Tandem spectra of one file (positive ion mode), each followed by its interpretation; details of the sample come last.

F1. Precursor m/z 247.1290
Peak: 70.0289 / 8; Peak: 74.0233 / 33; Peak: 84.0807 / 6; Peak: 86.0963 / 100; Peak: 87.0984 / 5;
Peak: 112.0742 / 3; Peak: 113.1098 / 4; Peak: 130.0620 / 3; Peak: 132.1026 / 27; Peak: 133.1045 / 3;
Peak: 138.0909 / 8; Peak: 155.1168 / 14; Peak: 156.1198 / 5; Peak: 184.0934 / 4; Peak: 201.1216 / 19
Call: Likely formula C10H18N2O5 ([M+H]+, ion C10H19N2O5+). It comes off at 0.8 min.
Annotated peaks: 70.0289: C3H4NO+ | 74.0233: C2H4NO2+ | 84.0807: C5H10N+ | 86.0963: C5H12N+ | 132.1026: C6H14NO2+ | 138.0909: C8H12NO+ | 155.1168: C8H15N2O+ loss of C2H4O4 | 201.1216: C9H17N2O3+ loss of CH2O2
Possible structures for C10H18N2O5 [M+H]+ (probability): beta-Aspartylleucine, CC(C)CC(NC(=O)CC(N)C(=O)O)C(=O)O (0.43) | Asp-Ile, CCC(C)C(NC(=O)C(N)CC(=O)O)C(=O)O (0.03) | something else (0.54)

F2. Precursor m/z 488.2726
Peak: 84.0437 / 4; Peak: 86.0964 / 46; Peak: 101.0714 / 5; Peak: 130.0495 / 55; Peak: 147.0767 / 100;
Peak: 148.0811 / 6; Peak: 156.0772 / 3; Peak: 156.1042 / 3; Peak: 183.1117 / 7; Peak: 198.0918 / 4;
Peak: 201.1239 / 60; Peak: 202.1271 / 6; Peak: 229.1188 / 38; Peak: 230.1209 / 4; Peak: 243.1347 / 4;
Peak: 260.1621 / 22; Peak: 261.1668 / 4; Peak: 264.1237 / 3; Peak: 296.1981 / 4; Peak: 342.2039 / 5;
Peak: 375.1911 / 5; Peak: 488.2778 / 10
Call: Likely formula C21H37N5O8 ([M+H]+, ion C21H38N5O8+). It comes off at 2.3 min.
Annotated peaks: 84.0437: C4H6NO+ | 86.0964: C5H12N+ | 101.0714: C4H9N2O+ | 130.0495: C5H8NO3+ | 147.0767: C5H11N2O3+ | 201.1239: C9H17N2O3+ | 229.1188: C10H17N2O4+ | 243.1347: C11H19N2O4+ | 260.1621: C11H22N3O4+ | 296.1981: C15H26N3O3+ | 342.2039: C16H28N3O5+ | 488.2778: precursor

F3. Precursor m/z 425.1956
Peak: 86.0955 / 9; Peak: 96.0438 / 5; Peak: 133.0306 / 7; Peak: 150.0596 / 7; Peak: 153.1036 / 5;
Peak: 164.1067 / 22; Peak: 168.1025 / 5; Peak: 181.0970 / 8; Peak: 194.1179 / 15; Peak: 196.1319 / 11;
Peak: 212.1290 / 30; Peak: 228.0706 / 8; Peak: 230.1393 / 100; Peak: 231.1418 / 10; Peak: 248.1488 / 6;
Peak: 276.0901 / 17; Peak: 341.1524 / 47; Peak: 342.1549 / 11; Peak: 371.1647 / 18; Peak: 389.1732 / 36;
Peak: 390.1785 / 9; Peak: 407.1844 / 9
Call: Likely formula C17H32N2O8S ([M+H]+, ion C17H33N2O8S+). Likely class: Carboxylic acids and derivatives. It comes off at 1.3 min.
Annotated peaks: 86.0955: C5H12N+ | 96.0438: C5H6NO+ | 133.0306: C5H9O2S+ | 150.0596: C5H12NO2S+ | 153.1036: C8H13N2O+ | 164.1067: C10H14NO+ | 168.1025: C9H14NO2+ | 181.0970: C9H13N2O2+ | 194.1179: C11H16NO2+ | 196.1319: C11H18NO2+ | 212.1290: C11H18NO3+ | 230.1393: C11H20NO4+ | 276.0901: C11H18NO5S+ | 341.1524: C16H25N2O4S+ loss of CH8O4 | 371.1647: C17H27N2O5S+ loss of 3 H2O | 389.1732: C17H29N2O6S+ loss of 2 H2O | 407.1844: C17H31N2O7S+ loss of H2O
Possible structures for C17H32N2O8S [M+H]+ (probability): CSCCC(NC(=O)C(CC(C)C)NCC(=O)C(O)C(O)C(O)CO)C(=O)O (in silico) (0.09) | CCC(C)C(NCC(=O)C(O)C(O)C(O)CO)C(=O)NC(CCSC)C(=O)O (in silico) (0.03) | something else (0.88)

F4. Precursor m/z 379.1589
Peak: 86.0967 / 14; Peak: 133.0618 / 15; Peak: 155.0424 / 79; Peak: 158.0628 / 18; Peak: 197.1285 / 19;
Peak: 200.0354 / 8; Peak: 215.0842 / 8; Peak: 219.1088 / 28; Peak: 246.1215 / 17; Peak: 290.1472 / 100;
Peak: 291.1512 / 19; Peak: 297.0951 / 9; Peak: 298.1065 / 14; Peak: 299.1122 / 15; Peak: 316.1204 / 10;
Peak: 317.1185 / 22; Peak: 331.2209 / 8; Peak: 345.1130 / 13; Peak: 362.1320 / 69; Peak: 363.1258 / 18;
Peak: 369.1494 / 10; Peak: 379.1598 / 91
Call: Likely formula C15H24N4O6 ([M+Na]+, ion C15H24N4NaO6+). It comes off at 1.0 min.
Annotated peaks: 86.0967: C5H12N+ | 200.0354: C11H6NO3+ | 215.0842: C12H11N2O2+ | 290.1472: C13H21N3NaO3+ loss of C2H3NO3 | 362.1320: C15H21N3NaO6+ loss of NH3 | 363.1258: C14H20N4NaO6+ loss of CH4 | 379.1598: precursor

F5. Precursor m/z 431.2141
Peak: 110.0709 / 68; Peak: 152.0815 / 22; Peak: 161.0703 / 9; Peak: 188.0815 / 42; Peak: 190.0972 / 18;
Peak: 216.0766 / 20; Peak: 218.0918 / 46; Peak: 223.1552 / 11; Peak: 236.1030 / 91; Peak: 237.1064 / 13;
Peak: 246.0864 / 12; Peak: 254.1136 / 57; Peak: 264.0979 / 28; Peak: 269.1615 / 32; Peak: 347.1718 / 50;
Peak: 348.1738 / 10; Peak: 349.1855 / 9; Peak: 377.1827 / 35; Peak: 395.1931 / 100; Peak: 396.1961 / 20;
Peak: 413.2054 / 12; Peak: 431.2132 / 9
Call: Likely formula C18H30N4O8 ([M+H]+, ion C18H31N4O8+). It comes off at 0.3 min.
Annotated peaks: 110.0709: C5H8N3+ | 152.0815: C7H10N3O+ | 161.0703: C9H9N2O+ | 188.0815: C10H10N3O+ | 190.0972: C10H12N3O+ | 216.0766: C11H10N3O2+ | 218.0918: C11H12N3O2+ | 236.1030: C11H14N3O3+ | 254.1136: C11H16N3O4+ | 269.1615: C12H21N4O3+ | 377.1827: C18H25N4O5+ loss of 3 H2O | 395.1931: C18H27N4O6+ loss of 2 H2O | 413.2054: C18H29N4O7+ loss of H2O | 431.2132: precursor

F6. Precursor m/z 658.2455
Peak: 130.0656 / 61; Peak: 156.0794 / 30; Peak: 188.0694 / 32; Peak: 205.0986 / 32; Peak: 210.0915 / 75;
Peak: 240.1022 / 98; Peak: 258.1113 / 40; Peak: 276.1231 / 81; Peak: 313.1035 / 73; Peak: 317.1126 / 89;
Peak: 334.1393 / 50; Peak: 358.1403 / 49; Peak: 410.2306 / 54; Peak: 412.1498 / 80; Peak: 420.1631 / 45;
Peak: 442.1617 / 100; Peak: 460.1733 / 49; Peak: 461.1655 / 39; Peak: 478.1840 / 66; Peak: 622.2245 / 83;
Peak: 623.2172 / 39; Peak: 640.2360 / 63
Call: Likely formula C28H39N3O15 ([M+H]+, ion C28H40N3O15+). It comes off at 1.0 min.
Annotated peaks: 130.0656: C9H8N+ | 156.0794: C11H10N+ | 188.0694: C11H10NO2+ | 205.0986: C11H13N2O2+ | 210.0915: C14H12NO+ | 240.1022: C15H14NO2+ | 276.1231: C15H18NO4+ | 317.1126: C16H17N2O5+ | 334.1393: C16H20N3O5+ | 358.1403: C18H20N3O5+ | 478.1840: C22H28N3O9+ | 622.2245: C28H36N3O13+ loss of 2 H2O | 640.2360: C28H38N3O14+ loss of H2O

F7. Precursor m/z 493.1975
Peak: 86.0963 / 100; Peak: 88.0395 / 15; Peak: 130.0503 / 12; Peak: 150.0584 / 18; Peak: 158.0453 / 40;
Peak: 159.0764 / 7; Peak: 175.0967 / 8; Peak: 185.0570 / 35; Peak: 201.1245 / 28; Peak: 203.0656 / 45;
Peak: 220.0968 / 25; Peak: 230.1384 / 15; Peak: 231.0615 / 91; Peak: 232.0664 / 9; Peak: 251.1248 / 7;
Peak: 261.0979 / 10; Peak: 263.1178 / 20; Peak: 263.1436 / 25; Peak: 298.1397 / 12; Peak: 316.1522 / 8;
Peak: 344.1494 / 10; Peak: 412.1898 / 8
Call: Likely formula C19H32N4O9S ([M+H]+, ion C19H33N4O9S+). It comes off at 2.6 min.
Annotated peaks: 86.0963: C5H12N+ | 88.0395: C3H6NO2+ | 130.0503: C5H8NO3+ | 150.0584: C5H12NO2S+ | 158.0453: C6H8NO4+ | 159.0764: C6H11N2O3+ | 185.0570: C7H9N2O4+ | 201.1245: C9H17N2O3+ | 220.0968: C12H14NO3+ | 230.1384: C11H20NO4+ | 251.1248: C9H19N2O6+
Possible structures for C19H32N4O9S [M+H]+ (probability): CSCCC(NC(=O)C(CC(C)C)NC(=O)C(CC(=O)O)NC(=O)C(N)CC(=O)O)C(=O)O (in silico) (0.07) | CCC(C)C(NC(=O)C(CC(=O)O)NC(=O)C(N)CC(=O)O)C(=O)NC(CCSC)C(=O)O (in silico) (0.05) | something else (0.88)

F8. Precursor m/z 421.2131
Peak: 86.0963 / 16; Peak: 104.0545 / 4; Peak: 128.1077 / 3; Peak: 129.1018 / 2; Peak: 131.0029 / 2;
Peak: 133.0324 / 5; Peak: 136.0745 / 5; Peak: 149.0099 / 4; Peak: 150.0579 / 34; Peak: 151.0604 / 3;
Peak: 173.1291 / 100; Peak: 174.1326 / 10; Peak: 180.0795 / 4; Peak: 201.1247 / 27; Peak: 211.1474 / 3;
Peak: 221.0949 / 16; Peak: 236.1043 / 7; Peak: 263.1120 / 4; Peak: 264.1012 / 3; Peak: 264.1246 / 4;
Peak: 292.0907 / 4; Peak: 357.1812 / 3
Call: Likely formula C17H32N4O6S ([M+H]+, ion C17H33N4O6S+). Likely class: Polypeptides. It comes off at 2.8 min.
Annotated peaks: 86.0963: C5H12N+ | 133.0324: C5H9O2S+ | 150.0579: C5H12NO2S+ | 173.1291: C8H17N2O2+ | 201.1247: C9H17N2O3+ | 236.1043: C8H18N3O3S+ | 263.1120: C15H19O2S+

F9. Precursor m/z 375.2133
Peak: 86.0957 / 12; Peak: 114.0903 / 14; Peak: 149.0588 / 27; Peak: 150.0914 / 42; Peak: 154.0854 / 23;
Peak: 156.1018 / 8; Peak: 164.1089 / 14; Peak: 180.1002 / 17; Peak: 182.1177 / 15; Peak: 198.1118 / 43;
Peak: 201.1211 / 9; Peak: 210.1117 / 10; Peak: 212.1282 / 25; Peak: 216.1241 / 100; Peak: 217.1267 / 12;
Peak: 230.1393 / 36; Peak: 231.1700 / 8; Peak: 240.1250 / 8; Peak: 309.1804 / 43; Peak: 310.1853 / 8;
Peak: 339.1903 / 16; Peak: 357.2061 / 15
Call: Likely formula C17H30N2O7 ([M+H]+, ion C17H31N2O7+). It comes off at 1.3 min.
Annotated peaks: 86.0957: C5H12N+ | 114.0903: C6H12NO+ | 149.0588: C9H9O2+ | 150.0914: C9H12NO+ | 154.0854: C8H12NO2+ | 156.1018: C8H14NO2+ | 164.1089: C10H14NO+ | 182.1177: C10H16NO2+ | 198.1118: C10H16NO3+ | 210.1117: C11H16NO3+ | 212.1282: C11H18NO3+ | 216.1241: C10H18NO4+ | 230.1393: C11H20NO4+ | 231.1700: C11H23N2O3+ | 240.1250: C12H18NO4+ | 309.1804: C16H25N2O4+ loss of CH6O3 | 339.1903: C17H27N2O5+ loss of 2 H2O | 357.2061: C17H29N2O6+ loss of H2O

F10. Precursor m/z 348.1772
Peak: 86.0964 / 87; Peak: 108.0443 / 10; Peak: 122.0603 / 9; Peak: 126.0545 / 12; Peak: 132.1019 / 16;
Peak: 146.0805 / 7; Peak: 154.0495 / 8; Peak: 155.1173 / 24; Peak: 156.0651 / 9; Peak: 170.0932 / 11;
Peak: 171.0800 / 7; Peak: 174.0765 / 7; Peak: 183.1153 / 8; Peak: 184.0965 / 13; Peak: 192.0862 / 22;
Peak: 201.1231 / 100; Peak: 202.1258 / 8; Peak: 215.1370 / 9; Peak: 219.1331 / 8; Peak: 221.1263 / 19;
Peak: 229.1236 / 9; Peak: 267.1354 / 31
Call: Likely formula C14H25N3O7 ([M+H]+, ion C14H26N3O7+). It comes off at 0.8 min.
Annotated peaks: 86.0964: C5H12N+ | 108.0443: C6H6NO+ | 122.0603: C7H8NO+ | 126.0545: C6H8NO2+ | 132.1019: C6H14NO2+ | 146.0805: C6H12NO3+ | 154.0495: C7H8NO3+ | 155.1173: C8H15N2O+ | 156.0651: C7H10NO3+ | 170.0932: C7H12N3O2+ | 171.0800: C12H11O+ | 174.0765: C7H12NO4+ | 184.0965: C9H14NO3+ | 192.0862: C7H14NO5+ | 201.1231: C9H17N2O3+ | 219.1331: C9H19N2O4+ | 267.1354: C13H19N2O4+ loss of CH7NO3

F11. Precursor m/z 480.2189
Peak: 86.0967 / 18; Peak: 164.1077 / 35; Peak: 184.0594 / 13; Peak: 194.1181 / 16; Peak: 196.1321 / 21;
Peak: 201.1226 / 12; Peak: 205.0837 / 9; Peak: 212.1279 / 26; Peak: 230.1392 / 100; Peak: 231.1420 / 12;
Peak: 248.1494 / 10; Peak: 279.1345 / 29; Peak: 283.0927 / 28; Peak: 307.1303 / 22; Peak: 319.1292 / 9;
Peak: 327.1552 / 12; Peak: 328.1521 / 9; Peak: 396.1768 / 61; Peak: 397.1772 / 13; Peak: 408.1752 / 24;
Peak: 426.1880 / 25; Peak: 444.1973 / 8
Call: Likely formula C19H33N3O11 ([M+H]+, ion C19H34N3O11+). It comes off at 0.7 min.
Annotated peaks: 86.0967: C5H12N+ | 164.1077: C10H14NO+ | 184.0594: C8H10NO4+ | 194.1181: C11H16NO2+ | 196.1321: C11H18NO2+ | 201.1226: C9H17N2O3+ | 205.0837: C7H13N2O5+ | 212.1279: C11H18NO3+ | 230.1392: C11H20NO4+ | 248.1494: C11H22NO5+ | 319.1292: C16H19N2O5+ | 327.1552: C15H23N2O6+ | 328.1521: C14H22N3O6+ | 396.1768: C18H26N3O7+ loss of CH8O4 | 408.1752: C19H26N3O7+ loss of H8O4 | 426.1880: C19H28N3O8+ loss of 3 H2O | 444.1973: C19H30N3O9+ loss of 2 H2O

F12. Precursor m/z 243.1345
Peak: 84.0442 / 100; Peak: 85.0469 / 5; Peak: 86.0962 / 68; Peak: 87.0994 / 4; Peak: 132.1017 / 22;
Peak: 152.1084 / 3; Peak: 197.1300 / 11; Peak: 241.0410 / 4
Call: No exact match. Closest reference: Pyroglutamylvaline, CC(C)C(NC(=O)C1CCC(=O)N1)C(=O)O ([M+H]+ 229.1183), shifted by +14.0157 (+CH2). Likely C11H18N2O4, observed as [M+H]+. Likely change: one more CH2 (methylated form or homolog). The link is tentative. It comes off at 2.6 min.
Annotated peaks: 84.0442: C4H6NO+ | 86.0962: C5H12N+ | 132.1017: C6H14NO2+ | 152.1084: C9H14NO+ loss of C2H5NO3 | 197.1300: C10H17N2O2+ loss of CH2O2

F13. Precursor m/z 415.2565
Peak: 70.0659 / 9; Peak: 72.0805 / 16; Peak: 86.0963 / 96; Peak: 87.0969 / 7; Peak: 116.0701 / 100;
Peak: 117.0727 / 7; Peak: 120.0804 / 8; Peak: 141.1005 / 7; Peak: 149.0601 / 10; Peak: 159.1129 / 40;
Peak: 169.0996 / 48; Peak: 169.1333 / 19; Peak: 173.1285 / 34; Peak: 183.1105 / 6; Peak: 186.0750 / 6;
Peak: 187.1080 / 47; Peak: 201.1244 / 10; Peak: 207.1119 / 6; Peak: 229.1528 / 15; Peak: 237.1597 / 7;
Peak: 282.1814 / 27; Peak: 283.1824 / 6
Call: Likely formula C19H34N4O6 ([M+H]+, ion C19H35N4O6+). It comes off at 2.8 min.
Annotated peaks: 70.0659: C4H8N+ | 72.0805: C4H10N+ | 86.0963: C5H12N+ | 116.0701: C5H10NO2+ | 120.0804: C8H10N+ | 149.0601: C9H9O2+ | 159.1129: C7H15N2O2+ | 169.1333: C9H17N2O+ | 173.1285: C8H17N2O2+ | 183.1105: C4H15N4O4+ | 187.1080: C8H15N2O3+ | 201.1244: C9H17N2O3+ | 207.1119: C11H15N2O2+ | 229.1528: C11H21N2O3+ | 237.1597: C13H21N2O2+ | 282.1814: C14H24N3O3+
Possible structures for C19H34N4O6 [M+H]+ (probability): CC(C)CC(NC(=O)C(CO)NC(=O)C(N)C(C)C)C(=O)N1CCCC1C(=O)O (in silico) (0.05) | CCC(C)C(NC(=O)C(CO)NC(=O)C(N)C(C)C)C(=O)N1CCCC1C(=O)O (in silico) (0.05) | something else (0.90)

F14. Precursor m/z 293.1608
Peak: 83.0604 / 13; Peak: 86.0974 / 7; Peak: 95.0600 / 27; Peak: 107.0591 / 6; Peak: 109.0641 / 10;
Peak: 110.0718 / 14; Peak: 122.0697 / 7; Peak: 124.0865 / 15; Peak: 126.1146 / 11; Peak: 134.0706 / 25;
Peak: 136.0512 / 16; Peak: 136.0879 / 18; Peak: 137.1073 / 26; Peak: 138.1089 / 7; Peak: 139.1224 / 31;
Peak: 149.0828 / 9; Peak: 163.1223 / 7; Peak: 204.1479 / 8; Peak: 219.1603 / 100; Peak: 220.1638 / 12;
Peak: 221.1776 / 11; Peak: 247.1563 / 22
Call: The ion is C14H21N4O3+. Likely class: Carboxylic acids and derivatives. It comes off at 1.0 min.
Annotated peaks: 83.0604: C4H7N2+ | 86.0974: C5H12N+ | 95.0600: C5H7N2+ | 107.0591: C6H7N2+ | 109.0641: C7H9O+ | 110.0718: C5H8N3+ | 124.0865: C6H10N3+ | 134.0706: C7H8N3+ | 136.0512: C6H6N3O+ | 136.0879: C7H10N3+ | 137.1073: C8H13N2+ | 139.1224: C8H15N2+ | 149.0828: C7H9N4+ | 163.1223: C10H15N2+ | 219.1603: C12H19N4+ loss of C2H2O3 | 221.1776: C12H21N4+ loss of C2O3 | 247.1563: C13H19N4O+ loss of CH2O2
Possible structures for C14H20N4O3 [M+H]+ (probability): CC(C)CC1NC=CN(C(Cc2cnc[nH]2)C(=O)O)C1=O (in silico) (0.10) | something else (0.90)

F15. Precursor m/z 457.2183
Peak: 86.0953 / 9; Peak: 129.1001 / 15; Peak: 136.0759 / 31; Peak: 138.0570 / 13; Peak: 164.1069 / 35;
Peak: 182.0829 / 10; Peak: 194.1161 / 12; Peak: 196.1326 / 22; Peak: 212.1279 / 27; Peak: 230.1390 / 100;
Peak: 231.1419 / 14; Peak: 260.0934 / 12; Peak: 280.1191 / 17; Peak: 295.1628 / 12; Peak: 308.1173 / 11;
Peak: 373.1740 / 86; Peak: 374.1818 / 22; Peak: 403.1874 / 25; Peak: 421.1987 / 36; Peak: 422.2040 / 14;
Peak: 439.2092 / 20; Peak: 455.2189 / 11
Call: Likely formula C21H32N2O9 ([M+H]+, ion C21H33N2O9+). It comes off at 1.3 min.
Annotated peaks: 86.0953: C5H12N+ | 136.0759: C8H10NO+ | 164.1069: C10H14NO+ | 182.0829: C9H12NO3+ | 194.1161: C11H16NO2+ | 196.1326: C11H18NO2+ | 212.1279: C11H18NO3+ | 230.1390: C11H20NO4+ | 280.1191: C14H18NO5+ | 374.1818: C17H28NO8+ loss of C4H5NO | 403.1874: C21H27N2O6+ loss of 3 H2O | 421.1987: C21H29N2O7+ loss of 2 H2O | 439.2092: C21H31N2O8+ loss of H2O

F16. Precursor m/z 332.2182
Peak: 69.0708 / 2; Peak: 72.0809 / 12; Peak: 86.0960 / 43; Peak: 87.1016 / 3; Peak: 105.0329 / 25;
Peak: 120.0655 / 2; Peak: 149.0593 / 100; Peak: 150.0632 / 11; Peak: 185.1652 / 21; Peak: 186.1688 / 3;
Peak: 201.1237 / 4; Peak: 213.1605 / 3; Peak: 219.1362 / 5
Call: Likely formula C15H29N3O5 ([M+H]+, ion C15H30N3O5+). It comes off at 0.8 min.
Annotated peaks: 72.0809: C4H10N+ | 86.0960: C5H12N+ | 105.0329: C7H5O+ | 149.0593: C9H9O2+ | 185.1652: C10H21N2O+

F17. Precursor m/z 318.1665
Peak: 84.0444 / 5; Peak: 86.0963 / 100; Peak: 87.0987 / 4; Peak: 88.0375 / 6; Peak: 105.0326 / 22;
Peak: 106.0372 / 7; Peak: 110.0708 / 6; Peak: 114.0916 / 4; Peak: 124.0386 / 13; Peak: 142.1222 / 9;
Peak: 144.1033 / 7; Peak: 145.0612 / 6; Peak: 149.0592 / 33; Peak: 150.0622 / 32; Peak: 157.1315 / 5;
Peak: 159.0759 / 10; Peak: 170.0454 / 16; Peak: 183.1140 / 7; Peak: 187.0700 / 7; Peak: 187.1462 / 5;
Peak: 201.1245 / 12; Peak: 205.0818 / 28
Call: Likely formula C13H23N3O6 ([M+H]+, ion C13H24N3O6+). It comes off at 0.4 min.
Annotated peaks: 84.0444: C4H6NO+ | 86.0963: C5H12N+ | 105.0326: C7H5O+ | 110.0708: C5H8N3+ | 114.0916: C6H12NO+ | 124.0386: C6H6NO2+ | 142.1222: C8H16NO+ | 144.1033: C7H14NO2+ | 145.0612: C5H9N2O3+ | 149.0592: C9H9O2+ | 159.0759: C6H11N2O3+ | 170.0454: C7H8NO4+ | 183.1140: C9H15N2O2+ | 187.0700: C7H11N2O4+ | 187.1462: C9H19N2O2+ | 201.1245: C9H17N2O3+ | 205.0818: C7H13N2O5+
Possible structures for C13H23N3O6 [M+H]+ (probability): Ile-Asp-Ala, CCC(C)C(N)C(=O)NC(CC(=O)O)C(=O)NC(C)C(=O)O (0.30) | Leu-Asp-Ala, CC(C)CC(N)C(=O)NC(CC(=O)O)C(=O)NC(C)C(=O)O (0.12) | something else (0.58)

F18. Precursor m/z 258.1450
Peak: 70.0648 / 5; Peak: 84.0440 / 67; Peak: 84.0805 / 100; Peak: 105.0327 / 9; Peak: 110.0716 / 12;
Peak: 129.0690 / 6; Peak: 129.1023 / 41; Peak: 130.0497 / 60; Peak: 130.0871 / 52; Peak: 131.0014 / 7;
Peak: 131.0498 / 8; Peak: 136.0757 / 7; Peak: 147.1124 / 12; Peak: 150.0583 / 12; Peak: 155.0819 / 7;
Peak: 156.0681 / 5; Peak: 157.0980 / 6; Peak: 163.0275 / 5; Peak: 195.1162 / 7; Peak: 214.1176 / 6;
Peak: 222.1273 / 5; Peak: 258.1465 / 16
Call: The ion is C11H20N3O4+. Likely class: Carboxylic acids and derivatives. It comes off at 0.3 min.
Annotated peaks: 70.0648: C4H8N+ | 84.0440: C4H6NO+ | 84.0805: C5H10N+ | 105.0327: C7H5O+ | 110.0716: C5H8N3+ | 129.0690: C10H9+ | 129.1023: C6H13N2O+ | 130.0497: C5H8NO3+ | 130.0871: C6H12NO2+ | 131.0498: C9H7O+ | 136.0757: C8H10NO+ | 147.1124: C6H15N2O2+ | 155.0819: C7H11N2O2+ | 157.0980: C7H13N2O2+ | 214.1176: C9H16N3O3+ loss of C2H4O | 258.1465: precursor

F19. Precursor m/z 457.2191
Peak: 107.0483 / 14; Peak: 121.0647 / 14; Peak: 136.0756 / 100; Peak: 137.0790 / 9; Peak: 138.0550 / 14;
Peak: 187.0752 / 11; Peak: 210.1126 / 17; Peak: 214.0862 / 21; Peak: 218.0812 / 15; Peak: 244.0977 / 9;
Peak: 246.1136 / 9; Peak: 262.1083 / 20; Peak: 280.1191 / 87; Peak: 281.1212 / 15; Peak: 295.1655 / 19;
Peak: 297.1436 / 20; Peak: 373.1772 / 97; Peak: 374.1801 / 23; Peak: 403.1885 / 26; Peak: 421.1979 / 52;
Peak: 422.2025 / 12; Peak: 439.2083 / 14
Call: Likely formula C21H32N2O9 ([M+H]+, ion C21H33N2O9+). Likely class: Carboxylic acids and derivatives. It comes off at 1.8 min.
Annotated peaks: 107.0483: C7H7O+ | 121.0647: C8H9O+ | 136.0756: C8H10NO+ | 138.0550: C7H8NO2+ | 187.0752: C12H11O2+ | 210.1126: C11H16NO3+ | 214.0862: C13H12NO2+ | 218.0812: C12H12NO3+ | 244.0977: C14H14NO3+ | 246.1136: C14H16NO3+ | 262.1083: C14H16NO4+ | 280.1191: C14H18NO5+ | 295.1655: C15H23N2O4+ | 297.1436: C14H21N2O5+ | 373.1772: C20H25N2O5+ loss of CH8O4 | 403.1885: C21H27N2O6+ loss of 3 H2O | 421.1979: C21H29N2O7+ loss of 2 H2O | 439.2083: C21H31N2O8+ loss of H2O

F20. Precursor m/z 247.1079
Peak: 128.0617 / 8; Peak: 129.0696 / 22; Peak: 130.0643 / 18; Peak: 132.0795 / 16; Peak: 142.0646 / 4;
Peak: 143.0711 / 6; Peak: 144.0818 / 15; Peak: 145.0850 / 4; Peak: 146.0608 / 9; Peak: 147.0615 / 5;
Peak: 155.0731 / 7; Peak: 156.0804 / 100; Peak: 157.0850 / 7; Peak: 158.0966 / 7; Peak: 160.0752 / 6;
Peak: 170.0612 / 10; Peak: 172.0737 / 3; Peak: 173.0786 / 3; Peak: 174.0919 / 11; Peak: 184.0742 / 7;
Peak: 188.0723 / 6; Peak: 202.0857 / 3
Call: Likely formula C13H14N2O3 ([M+H]+, ion C13H15N2O3+). It comes off at 1.5 min.
Annotated peaks: 129.0696: C10H9+ | 130.0643: C9H8N+ | 132.0795: C9H10N+ | 143.0711: C7H11O3+ | 144.0818: C10H10N+ | 146.0608: C9H8NO+ | 156.0804: C11H10N+ loss of C2H5NO3 | 158.0966: C11H12N+ loss of C2H3NO3 | 160.0752: C10H10NO+ loss of C3H5NO2 | 170.0612: C11H8NO+ loss of C2H7NO2 | 174.0919: C11H12NO+ loss of C2H3NO2 | 184.0742: C12H10NO+ loss of CH5NO2 | 188.0723: C11H10NO2+ loss of C2H5NO
Possible structures for C13H14N2O3 [M+H]+ (probability): O=C(O)C1Cc2c([nH]c3ccccc23)C(CO)N1 (0.38) | 3-(2-acetyl-1H-indol-3-yl)-2-aminopropanoic acid, CC(=O)c1[nH]c2ccccc2c1CC(N)C(=O)O (0.04) | 3-(3-acetylindol-3-yl)-2-aminopropanoic acid, CC(=O)C1(CC(N)C(=O)O)C=Nc2ccccc21 (0.03) | something else (0.55)

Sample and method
Source: Homo sapiens
MS platform: maXis
Preparation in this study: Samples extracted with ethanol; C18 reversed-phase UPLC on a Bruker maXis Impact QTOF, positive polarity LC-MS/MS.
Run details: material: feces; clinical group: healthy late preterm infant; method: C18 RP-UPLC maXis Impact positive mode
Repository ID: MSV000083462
